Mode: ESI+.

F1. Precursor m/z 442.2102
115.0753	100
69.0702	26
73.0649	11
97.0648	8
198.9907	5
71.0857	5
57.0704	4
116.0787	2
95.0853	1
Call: C18H36NO9S+; most likely C18H32O9S as [M+NH4]+. No structure assigned. Observed at 4.8 min.
Fragment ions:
  m/z 57.0704 C4H9+
  m/z 69.0702 C5H9+
  m/z 71.0857 C5H11+
  m/z 73.0649 C4H9O+
  m/z 97.0648 C6H9O+
  m/z 115.0753 C6H11O2+
  m/z 198.9907 C4H7O7S+

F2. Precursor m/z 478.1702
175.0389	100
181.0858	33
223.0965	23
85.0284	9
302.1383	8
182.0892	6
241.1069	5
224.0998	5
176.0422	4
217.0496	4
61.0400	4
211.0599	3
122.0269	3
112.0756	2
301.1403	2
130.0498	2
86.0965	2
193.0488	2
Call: Not annotated. Observed at 3.8 min.

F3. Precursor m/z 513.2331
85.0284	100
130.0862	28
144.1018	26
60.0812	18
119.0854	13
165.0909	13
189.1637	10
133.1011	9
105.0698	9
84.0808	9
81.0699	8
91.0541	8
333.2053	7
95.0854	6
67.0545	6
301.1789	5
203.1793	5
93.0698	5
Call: Composition C25H37O11+; not identified further. Another ion of the same compound would help confirm this. Observed at 4.3 min.
Fragment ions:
  m/z 67.0545 C5H7+
  m/z 81.0699 C6H9+
  m/z 85.0284 C4H5O2+
  m/z 91.0541 C7H7+
  m/z 93.0698 C7H9+
  m/z 95.0854 C7H11+
  m/z 105.0698 C8H9+
  m/z 119.0854 C9H11+
  m/z 133.1011 C10H13+
  m/z 165.0909 C10H13O2+
  m/z 189.1637 C14H21+
  m/z 203.1793 C15H23+
  m/z 301.1789 C19H25O3+
  m/z 333.2053 C20H29O4+

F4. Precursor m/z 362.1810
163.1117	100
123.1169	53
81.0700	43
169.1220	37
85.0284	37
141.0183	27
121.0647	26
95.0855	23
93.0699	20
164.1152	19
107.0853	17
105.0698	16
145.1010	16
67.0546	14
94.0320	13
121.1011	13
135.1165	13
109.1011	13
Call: C16H28NO8+; most likely C16H24O8 as [M+NH4]+. No structure assigned. Observed at 3.9 min.
Fragment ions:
  m/z 67.0546 C5H7+
  m/z 81.0700 C6H9+
  m/z 85.0284 C4H5O2+
  m/z 93.0699 C7H9+
  m/z 95.0855 C7H11+
  m/z 105.0698 C8H9+
  m/z 107.0853 C8H11+
  m/z 109.1011 C8H13+
  m/z 121.0647 C8H9O+
  m/z 121.1011 C9H13+
  m/z 123.1169 C9H15+
  m/z 135.1165 C10H15+
  m/z 141.0183 C6H5O4+
  m/z 145.1010 C11H13+
  m/z 163.1117 C11H15O+
  m/z 169.1220 C10H17O2+

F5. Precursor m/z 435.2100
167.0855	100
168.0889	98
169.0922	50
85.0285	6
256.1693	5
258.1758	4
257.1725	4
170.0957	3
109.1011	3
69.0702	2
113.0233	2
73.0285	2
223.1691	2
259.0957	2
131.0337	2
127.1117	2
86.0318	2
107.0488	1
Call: Unassigned. Observed at 3.6 min.

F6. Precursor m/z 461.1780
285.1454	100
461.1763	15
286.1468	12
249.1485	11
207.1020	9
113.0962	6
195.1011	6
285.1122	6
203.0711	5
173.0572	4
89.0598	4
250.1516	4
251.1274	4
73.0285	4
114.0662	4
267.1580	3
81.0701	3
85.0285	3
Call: C22H30NaO9+; most likely C22H30O9 as [M+Na]+. No structure assigned. Another ion of the same compound would help confirm this. Observed at 3.9 min.
Fragment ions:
  m/z 89.0598 C4H9O2+
  m/z 113.0962 C7H13O+
  m/z 173.0572 C9H10NaO2+
  m/z 195.1011 C11H15O3+
  m/z 203.0711 C12H11O3+
  m/z 207.1020 C12H15O3+
  m/z 249.1485 C15H21O3+
  m/z 251.1274 C14H19O4+
  m/z 285.1122 C17H17O4+
  m/z 285.1454 C16H22NaO3+
  m/z 461.1763 C22H30NaO9+ (precursor)

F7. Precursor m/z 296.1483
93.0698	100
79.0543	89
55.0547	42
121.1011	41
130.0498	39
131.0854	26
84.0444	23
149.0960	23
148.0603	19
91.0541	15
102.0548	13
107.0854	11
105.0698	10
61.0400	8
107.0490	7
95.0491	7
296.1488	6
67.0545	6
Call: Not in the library, but it fragments like FA 10:3 amide of glutamine offset by +0.9840 = +O -HN. Formula C15H21NO5, [M+H]+. Treat the relationship as a lead only. Observed at 4.1 min.
Fragment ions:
  m/z 55.0547 C4H7+
  m/z 67.0545 C5H7+
  m/z 79.0543 C6H7+
  m/z 84.0444 C4H6NO+
  m/z 91.0541 C7H7+
  m/z 93.0698 C7H9+
  m/z 95.0491 C6H7O+
  m/z 102.0548 C4H8NO2+
  m/z 105.0698 C8H9+
  m/z 107.0490 C7H7O+
  m/z 107.0854 C8H11+
  m/z 121.1011 C9H13+
  m/z 130.0498 C5H8NO3+
  m/z 131.0854 C10H11+
  m/z 148.0603 C5H10NO4+
  m/z 149.0960 C10H13O+
  m/z 296.1488 C15H22NO5+ (precursor)

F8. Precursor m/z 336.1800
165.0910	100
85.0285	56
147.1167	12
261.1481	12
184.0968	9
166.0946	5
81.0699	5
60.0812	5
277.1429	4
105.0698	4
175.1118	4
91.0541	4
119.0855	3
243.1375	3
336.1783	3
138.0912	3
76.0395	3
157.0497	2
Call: Composition C18H26NO5+; not identified further. Observed at 3.9 min.
Fragment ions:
  m/z 60.0812 C3H10N+
  m/z 81.0699 C6H9+
  m/z 85.0285 C4H5O2+
  m/z 147.1167 C11H15+
  m/z 165.0910 C10H13O2+
  m/z 184.0968 C9H14NO3+
  m/z 261.1481 C16H21O3+
  m/z 277.1429 C16H21O4+
  m/z 336.1783 C18H26NO5+ (precursor)

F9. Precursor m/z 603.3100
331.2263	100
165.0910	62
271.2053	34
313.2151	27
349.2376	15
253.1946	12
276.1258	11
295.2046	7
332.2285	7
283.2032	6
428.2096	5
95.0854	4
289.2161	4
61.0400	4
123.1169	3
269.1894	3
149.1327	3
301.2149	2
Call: No annotation. Observed at 3.6 min.

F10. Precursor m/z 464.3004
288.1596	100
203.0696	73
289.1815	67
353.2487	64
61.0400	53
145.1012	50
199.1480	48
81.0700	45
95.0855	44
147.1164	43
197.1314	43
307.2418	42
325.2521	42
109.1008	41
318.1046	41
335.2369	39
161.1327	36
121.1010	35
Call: C26H42NO6+; most likely C26H41NO6 as [M+H]+. No structure assigned. Observed at 3.9 min.
Candidates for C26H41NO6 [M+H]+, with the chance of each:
  CC(CCC(=O)NCC(=O)O)C1CCC2C3C(O)CC4CC(O)CCC4(C)C3CC(=O)C12C (in silico) 0.15
  none of these 0.85
Fragment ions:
  m/z 81.0700 C6H9+
  m/z 95.0855 C7H11+
  m/z 109.1008 C8H13+
  m/z 121.1010 C9H13+
  m/z 145.1012 C11H13+
  m/z 147.1164 C11H15+
  m/z 161.1327 C12H17+
  m/z 197.1314 C15H17+
  m/z 199.1480 C15H19+
  m/z 203.0696 C12H11O3+
  m/z 288.1596 C17H22NO3+
  m/z 307.2418 C23H31+
  m/z 325.2521 C23H33O+
  m/z 335.2369 C24H31O+
  m/z 353.2487 C24H33O2+

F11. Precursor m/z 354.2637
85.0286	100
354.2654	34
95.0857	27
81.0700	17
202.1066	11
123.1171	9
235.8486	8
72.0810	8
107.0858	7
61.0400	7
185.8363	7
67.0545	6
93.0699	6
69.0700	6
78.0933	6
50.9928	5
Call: Composition C20H36NO4+; not identified further. Observed at 5.0 min.
Fragment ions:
  m/z 67.0545 C5H7+
  m/z 69.0700 C5H9+
  m/z 72.0810 C4H10N+
  m/z 81.0700 C6H9+
  m/z 85.0286 C4H5O2+
  m/z 93.0699 C7H9+
  m/z 95.0857 C7H11+
  m/z 107.0858 C8H11+
  m/z 123.1171 C9H15+
  m/z 202.1066 C9H16NO4+
  m/z 354.2654 C20H36NO4+ (precursor)

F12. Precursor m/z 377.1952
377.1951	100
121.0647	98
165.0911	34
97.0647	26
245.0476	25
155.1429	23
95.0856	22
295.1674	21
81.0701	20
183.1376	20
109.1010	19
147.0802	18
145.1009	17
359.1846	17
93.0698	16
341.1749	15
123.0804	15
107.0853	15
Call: Composition C21H29O6+; not identified further. Observed at 3.7 min.
Fragment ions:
  m/z 81.0701 C6H9+
  m/z 93.0698 C7H9+
  m/z 95.0856 C7H11+
  m/z 97.0647 C6H9O+
  m/z 107.0853 C8H11+
  m/z 109.1010 C8H13+
  m/z 121.0647 C8H9O+
  m/z 123.0804 C8H11O+
  m/z 145.1009 C11H13+
  m/z 147.0802 C10H11O+
  m/z 155.1429 C10H19O+
  m/z 165.0911 C10H13O2+
  m/z 183.1376 C11H19O2+
  m/z 341.1749 C21H25O4+
  m/z 359.1846 C21H27O5+
  m/z 377.1951 C21H29O6+ (precursor)

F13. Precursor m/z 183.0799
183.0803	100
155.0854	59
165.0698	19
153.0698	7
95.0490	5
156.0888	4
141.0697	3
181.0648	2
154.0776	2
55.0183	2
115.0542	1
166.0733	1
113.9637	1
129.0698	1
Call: C13H11O+; most likely C13H10O as [M+H]+. No structure assigned. Observed at 4.0 min.
Fragment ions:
  m/z 95.0490 C6H7O+
  m/z 141.0697 C11H9+
  m/z 153.0698 C12H9+
  m/z 155.0854 C12H11+
  m/z 165.0698 C13H9+
  m/z 183.0803 C13H11O+ (precursor)

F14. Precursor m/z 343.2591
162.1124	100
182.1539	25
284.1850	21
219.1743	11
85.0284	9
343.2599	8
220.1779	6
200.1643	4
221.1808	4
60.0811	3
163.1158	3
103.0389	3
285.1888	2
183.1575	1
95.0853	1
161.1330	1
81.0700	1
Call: Ion formula probably C18H35N2O4+. Observed at 4.4 min.
Fragment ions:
  m/z 85.0284 C4H5O2+
  m/z 162.1124 C7H16NO3+
  m/z 182.1539 C11H20NO+
  m/z 200.1643 C11H22NO2+
  m/z 219.1743 C15H23O+
  m/z 284.1850 C15H26NO4+
  m/z 343.2599 C18H35N2O4+ (precursor)

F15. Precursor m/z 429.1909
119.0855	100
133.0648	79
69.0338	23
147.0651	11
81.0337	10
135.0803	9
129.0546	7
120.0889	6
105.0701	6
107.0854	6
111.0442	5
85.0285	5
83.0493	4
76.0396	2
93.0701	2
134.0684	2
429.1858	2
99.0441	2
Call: Composition C24H29O7+; not identified further. Observed at 5.0 min.
Fragment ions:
  m/z 69.0338 C4H5O+
  m/z 81.0337 C5H5O+
  m/z 83.0493 C5H7O+
  m/z 85.0285 C4H5O2+
  m/z 105.0701 C8H9+
  m/z 107.0854 C8H11+
  m/z 111.0442 C6H7O2+
  m/z 119.0855 C9H11+
  m/z 129.0546 C6H9O3+
  m/z 133.0648 C9H9O+
  m/z 135.0803 C9H11O+
  m/z 147.0651 C6H11O4+
  m/z 429.1858 C24H29O7+ (precursor)

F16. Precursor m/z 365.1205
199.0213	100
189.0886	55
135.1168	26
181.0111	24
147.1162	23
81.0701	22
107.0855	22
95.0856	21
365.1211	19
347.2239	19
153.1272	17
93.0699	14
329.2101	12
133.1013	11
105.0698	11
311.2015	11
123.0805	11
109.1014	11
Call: C16H22NaO8+; most likely C16H22O8 as [M+Na]+. No structure assigned. Observed at 3.8 min.
Fragment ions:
  m/z 81.0701 C6H9+
  m/z 93.0699 C7H9+
  m/z 95.0856 C7H11+
  m/z 105.0698 C8H9+
  m/z 107.0855 C8H11+
  m/z 109.1014 C8H13+
  m/z 123.0805 C8H11O+
  m/z 133.1013 C10H13+
  m/z 135.1168 C10H15+
  m/z 147.1162 C11H15+
  m/z 153.1272 C10H17O+
  m/z 181.0111 C6H6NaO5+
  m/z 189.0886 C10H14NaO2+
  m/z 199.0213 C6H8NaO6+
  m/z 365.1211 C16H22NaO8+ (precursor)

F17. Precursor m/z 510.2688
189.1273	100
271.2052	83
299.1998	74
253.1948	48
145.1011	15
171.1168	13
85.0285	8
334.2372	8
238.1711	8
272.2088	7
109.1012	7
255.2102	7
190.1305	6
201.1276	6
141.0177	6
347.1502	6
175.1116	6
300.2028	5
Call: C26H40NO9+; most likely C26H36O9 as [M+NH4]+. No structure assigned. Observed at 4.4 min.
Fragment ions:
  m/z 85.0285 C4H5O2+
  m/z 109.1012 C8H13+
  m/z 141.0177 C6H5O4+
  m/z 145.1011 C11H13+
  m/z 171.1168 C13H15+
  m/z 175.1116 C12H15O+
  m/z 189.1273 C13H17O+
  m/z 201.1276 C14H17O+
  m/z 253.1948 C19H25+
  m/z 255.2102 C19H27+
  m/z 271.2052 C19H27O+
  m/z 299.1998 C20H27O2+
  m/z 334.2372 C20H32NO3+
  m/z 347.1502 C19H23O6+

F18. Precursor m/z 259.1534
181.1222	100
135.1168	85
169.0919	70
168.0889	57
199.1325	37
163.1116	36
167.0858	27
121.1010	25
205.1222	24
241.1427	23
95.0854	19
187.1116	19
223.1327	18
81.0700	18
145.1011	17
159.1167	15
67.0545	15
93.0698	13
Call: C13H23O5+; most likely C13H22O5 as [M+H]+. No structure assigned. Observed at 3.8 min.
Candidates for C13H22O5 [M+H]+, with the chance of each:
  7-[(2R,5R)-5-(carboxymethyl)oxolan-2-yl]heptanoic acid, O=C(O)CCCCCCC1CCC(CC(=O)O)O1 0.38
  none of these 0.62
Fragment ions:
  m/z 67.0545 C5H7+
  m/z 81.0700 C6H9+
  m/z 93.0698 C7H9+
  m/z 95.0854 C7H11+
  m/z 121.1010 C9H13+
  m/z 135.1168 C10H15+
  m/z 145.1011 C11H13+
  m/z 159.1167 C12H15+
  m/z 163.1116 C11H15O+
  m/z 181.1222 C11H17O2+
  m/z 187.1116 C13H15O+
  m/z 199.1325 C11H19O3+
  m/z 205.1222 C13H17O2+
  m/z 223.1327 C13H19O3+
  m/z 241.1427 C13H21O4+

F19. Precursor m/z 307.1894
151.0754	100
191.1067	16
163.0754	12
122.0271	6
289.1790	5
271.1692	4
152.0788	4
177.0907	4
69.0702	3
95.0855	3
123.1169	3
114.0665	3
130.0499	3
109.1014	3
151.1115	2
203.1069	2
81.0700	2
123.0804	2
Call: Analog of 5'-Carboxy-alpha-chromanol (Cc1c(C)c2c(c(C)c1O)CCC(C)(CCCC(C)C(=O)O)O2); mass difference -14.0157, -CH2. So [M+H]+ of C18H26O4. The link is tentative. Observed at 4.3 min.
Fragment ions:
  m/z 69.0702 C5H9+
  m/z 81.0700 C6H9+
  m/z 95.0855 C7H11+
  m/z 109.1014 C8H13+
  m/z 123.0804 C8H11O+
  m/z 123.1169 C9H15+
  m/z 151.0754 C9H11O2+
  m/z 151.1115 C10H15O+
  m/z 289.1790 C18H25O3+

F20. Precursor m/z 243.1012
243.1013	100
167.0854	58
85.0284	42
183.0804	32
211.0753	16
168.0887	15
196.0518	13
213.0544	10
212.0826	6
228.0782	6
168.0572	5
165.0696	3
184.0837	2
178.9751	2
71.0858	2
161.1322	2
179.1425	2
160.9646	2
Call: Composition C15H15O3+; not identified further. Observed at 4.1 min.
Fragment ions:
  m/z 85.0284 C4H5O2+
  m/z 165.0696 C13H9+
  m/z 167.0854 C13H11+
  m/z 183.0804 C13H11O+
  m/z 196.0518 C13H8O2+•
  m/z 211.0753 C14H11O2+
  m/z 212.0826 C14H12O2+•
  m/z 213.0544 C13H9O3+
  m/z 228.0782 C14H12O3+•
  m/z 243.1013 C15H15O3+ (precursor)

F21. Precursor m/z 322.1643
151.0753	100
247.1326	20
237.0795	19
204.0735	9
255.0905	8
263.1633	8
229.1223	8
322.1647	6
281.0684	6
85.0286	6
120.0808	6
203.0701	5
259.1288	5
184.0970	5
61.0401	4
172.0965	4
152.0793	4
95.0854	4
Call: Composition C17H24NO5+; not identified further. Observed at 3.7 min.
Fragment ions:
  m/z 85.0286 C4H5O2+
  m/z 95.0854 C7H11+
  m/z 120.0808 C8H10N+
  m/z 151.0753 C9H11O2+
  m/z 172.0965 C8H14NO3+
  m/z 184.0970 C9H14NO3+
  m/z 203.0701 C12H11O3+
  m/z 229.1223 C15H17O2+
  m/z 247.1326 C15H19O3+
  m/z 263.1633 C16H23O3+
  m/z 322.1647 C17H24NO5+ (precursor)

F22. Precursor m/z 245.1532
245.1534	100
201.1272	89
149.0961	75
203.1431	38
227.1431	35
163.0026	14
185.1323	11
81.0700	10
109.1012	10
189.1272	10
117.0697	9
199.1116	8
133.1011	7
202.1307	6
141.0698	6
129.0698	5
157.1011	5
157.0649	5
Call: Composition C16H21O2+; not identified further. Observed at 3.8 min.
Fragment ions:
  m/z 81.0700 C6H9+
  m/z 109.1012 C8H13+
  m/z 117.0697 C9H9+
  m/z 129.0698 C10H9+
  m/z 133.1011 C10H13+
  m/z 141.0698 C11H9+
  m/z 149.0961 C10H13O+
  m/z 157.0649 C11H9O+
  m/z 157.1011 C12H13+
  m/z 185.1323 C14H17+
  m/z 189.1272 C13H17O+
  m/z 199.1116 C14H15O+
  m/z 201.1272 C14H17O+
  m/z 203.1431 C14H19O+
  m/z 227.1431 C16H19O+
  m/z 245.1534 C16H21O2+ (precursor)

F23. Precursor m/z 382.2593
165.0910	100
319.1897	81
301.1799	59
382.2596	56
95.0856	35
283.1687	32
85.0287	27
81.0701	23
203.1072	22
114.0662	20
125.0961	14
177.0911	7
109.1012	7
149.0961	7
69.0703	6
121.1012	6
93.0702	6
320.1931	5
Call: C21H36NO5+; most likely C21H32O5 as [M+NH4]+. No structure assigned. Observed at 4.9 min.
Fragment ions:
  m/z 69.0703 C5H9+
  m/z 81.0701 C6H9+
  m/z 85.0287 C4H5O2+
  m/z 93.0702 C7H9+
  m/z 95.0856 C7H11+
  m/z 109.1012 C8H13+
  m/z 121.1012 C9H13+
  m/z 125.0961 C8H13O+
  m/z 149.0961 C10H13O+
  m/z 165.0910 C10H13O2+
  m/z 177.0911 C11H13O2+
  m/z 203.1072 C13H15O2+
  m/z 283.1687 C19H23O2+
  m/z 301.1799 C19H25O3+
  m/z 319.1897 C19H27O4+
  m/z 382.2596 C21H36NO5+ (precursor)

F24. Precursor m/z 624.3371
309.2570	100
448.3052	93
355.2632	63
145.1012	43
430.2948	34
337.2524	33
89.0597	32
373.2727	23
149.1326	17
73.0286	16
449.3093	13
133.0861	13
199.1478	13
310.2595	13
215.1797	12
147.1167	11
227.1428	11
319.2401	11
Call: C32H50NO11+; most likely C32H49NO11 as [M+H]+. No structure assigned. Observed at 4.3 min.
Fragment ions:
  m/z 73.0286 C3H5O2+
  m/z 89.0597 C4H9O2+
  m/z 133.0861 C6H13O3+
  m/z 145.1012 C11H13+
  m/z 147.1167 C11H15+
  m/z 149.1326 C11H17+
  m/z 199.1478 C15H19+
  m/z 215.1797 C16H23+
  m/z 227.1428 C16H19O+
  m/z 309.2570 C23H33+
  m/z 337.2524 C24H33O+
  m/z 355.2632 C24H35O2+
  m/z 373.2727 C24H37O3+
  m/z 430.2948 C26H40NO4+
  m/z 448.3052 C26H42NO5+

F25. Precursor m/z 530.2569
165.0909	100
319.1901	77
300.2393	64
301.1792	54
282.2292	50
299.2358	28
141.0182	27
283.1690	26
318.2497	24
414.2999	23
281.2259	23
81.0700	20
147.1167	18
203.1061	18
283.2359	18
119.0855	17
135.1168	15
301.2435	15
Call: C25H40NO11+; most likely C25H36O11 as [M+NH4]+. No structure assigned. Observed at 4.3 min.
Fragment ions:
  m/z 81.0700 C6H9+
  m/z 119.0855 C9H11+
  m/z 135.1168 C10H15+
  m/z 141.0182 C6H5O4+
  m/z 147.1167 C11H15+
  m/z 165.0909 C10H13O2+
  m/z 203.1061 C13H15O2+
  m/z 281.2259 C21H29+
  m/z 283.1690 C19H23O2+
  m/z 299.2358 C21H31O+
  m/z 301.1792 C19H25O3+
  m/z 319.1901 C19H27O4+

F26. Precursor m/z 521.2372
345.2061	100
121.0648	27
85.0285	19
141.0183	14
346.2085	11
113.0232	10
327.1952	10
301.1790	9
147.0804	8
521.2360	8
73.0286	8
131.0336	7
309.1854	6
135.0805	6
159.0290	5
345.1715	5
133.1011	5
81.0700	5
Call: C27H37O10+; most likely C27H36O10 as [M+H]+. No structure assigned. Likely class: Steroids and steroid derivatives. Observed at 3.8 min.
Candidates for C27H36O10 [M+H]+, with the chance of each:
  CC12CCC(=O)C=C1CCC1C2C(=O)CC2(C)C(C(=O)COC3OC(C(=O)O)C(O)C(O)C3O)CCC12 (in silico) 0.09
  CC12CCC(=O)C=C1C(=O)CC1C2CCC2(C)C(C(=O)COC3OC(C(=O)O)C(O)C(O)C3O)CCC12 0.03
  CC12CCC(=O)C=C1CCC1C2C(=O)CC2(C)C(C(=O)COC(=O)C(O)C(O)C(O)C(O)C=O)CCC12 (in silico) 0.03
  none of these 0.85
Fragment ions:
  m/z 73.0286 C3H5O2+
  m/z 81.0700 C6H9+
  m/z 85.0285 C4H5O2+
  m/z 113.0232 C5H5O3+
  m/z 121.0648 C8H9O+
  m/z 131.0336 C5H7O4+
  m/z 133.1011 C10H13+
  m/z 135.0805 C9H11O+
  m/z 141.0183 C6H5O4+
  m/z 147.0804 C10H11O+
  m/z 159.0290 C6H7O5+
  m/z 301.1790 C19H25O3+
  m/z 309.1854 C21H25O2+
  m/z 327.1952 C21H27O3+
  m/z 345.2061 C21H29O4+
  m/z 521.2360 C27H37O10+ (precursor)

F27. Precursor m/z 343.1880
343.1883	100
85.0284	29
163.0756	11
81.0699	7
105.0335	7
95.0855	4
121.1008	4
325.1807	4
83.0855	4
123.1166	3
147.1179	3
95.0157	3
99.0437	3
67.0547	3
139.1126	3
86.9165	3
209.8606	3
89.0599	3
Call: C19H28NaO4+; most likely C19H28O4 as [M+Na]+. No structure assigned. Another ion of the same compound would help confirm this. Observed at 5.2 min.
Fragment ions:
  m/z 67.0547 C5H7+
  m/z 81.0699 C6H9+
  m/z 83.0855 C6H11+
  m/z 85.0284 C4H5O2+
  m/z 95.0855 C7H11+
  m/z 99.0437 C5H7O2+
  m/z 105.0335 C7H5O+
  m/z 121.1008 C9H13+
  m/z 123.1166 C9H15+
  m/z 139.1126 C9H15O+
  m/z 163.0756 C10H11O2+
  m/z 343.1883 C19H28NaO4+ (precursor)

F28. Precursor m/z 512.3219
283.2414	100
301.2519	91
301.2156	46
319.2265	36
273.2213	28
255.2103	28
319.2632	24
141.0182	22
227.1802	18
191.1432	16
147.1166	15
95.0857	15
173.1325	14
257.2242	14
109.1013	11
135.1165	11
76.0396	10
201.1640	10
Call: C27H46NO8+; most likely C27H42O8 as [M+NH4]+. No structure assigned. Observed at 5.0 min.
Candidates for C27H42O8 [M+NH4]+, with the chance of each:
  CC(=O)C1CCC2C3CCC4CC(OC5OC(C(=O)O)C(O)C(O)C5O)CCC4(C)C3CCC12C (in silico) 0.19
  none of these 0.81
Fragment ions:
  m/z 95.0857 C7H11+
  m/z 109.1013 C8H13+
  m/z 135.1165 C10H15+
  m/z 141.0182 C6H5O4+
  m/z 147.1166 C11H15+
  m/z 173.1325 C13H17+
  m/z 191.1432 C13H19O+
  m/z 201.1640 C15H21+
  m/z 227.1802 C17H23+
  m/z 255.2103 C19H27+
  m/z 273.2213 C19H29O+
  m/z 283.2414 C21H31+
  m/z 301.2156 C20H29O2+
  m/z 301.2519 C21H33O+
  m/z 319.2265 C20H31O3+
  m/z 319.2632 C21H35O2+

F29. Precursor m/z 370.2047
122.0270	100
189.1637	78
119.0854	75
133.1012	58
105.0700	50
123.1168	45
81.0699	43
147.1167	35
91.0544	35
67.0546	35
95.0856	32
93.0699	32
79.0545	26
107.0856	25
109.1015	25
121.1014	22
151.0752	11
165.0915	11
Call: C19H32NO4S+; most likely C19H31NO4S as [M+H]+. No structure assigned. Observed at 4.9 min.
Candidates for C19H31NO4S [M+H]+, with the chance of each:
  CCCCCCCC=CC=CC=CC(CC(=O)O)SCC(N)C(=O)O (in silico) 0.14
  none of these 0.86
Fragment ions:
  m/z 67.0546 C5H7+
  m/z 79.0545 C6H7+
  m/z 81.0699 C6H9+
  m/z 91.0544 C7H7+
  m/z 93.0699 C7H9+
  m/z 95.0856 C7H11+
  m/z 105.0700 C8H9+
  m/z 107.0856 C8H11+
  m/z 109.1015 C8H13+
  m/z 119.0854 C9H11+
  m/z 121.1014 C9H13+
  m/z 122.0270 C3H8NO2S+
  m/z 123.1168 C9H15+
  m/z 133.1012 C10H13+
  m/z 147.1167 C11H15+
  m/z 151.0752 C9H11O2+
  m/z 165.0915 C10H13O2+
  m/z 189.1637 C14H21+

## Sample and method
Species: Homo sapiens
Instrument: Q Exactive
Preparation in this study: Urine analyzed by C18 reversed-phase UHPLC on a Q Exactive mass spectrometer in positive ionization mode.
Sample: material: urine; method: C18 RP-UHPLC positive mode, Q Exactive; clinical group: type 1 diabetes
Project: SEED Grants - - Urine
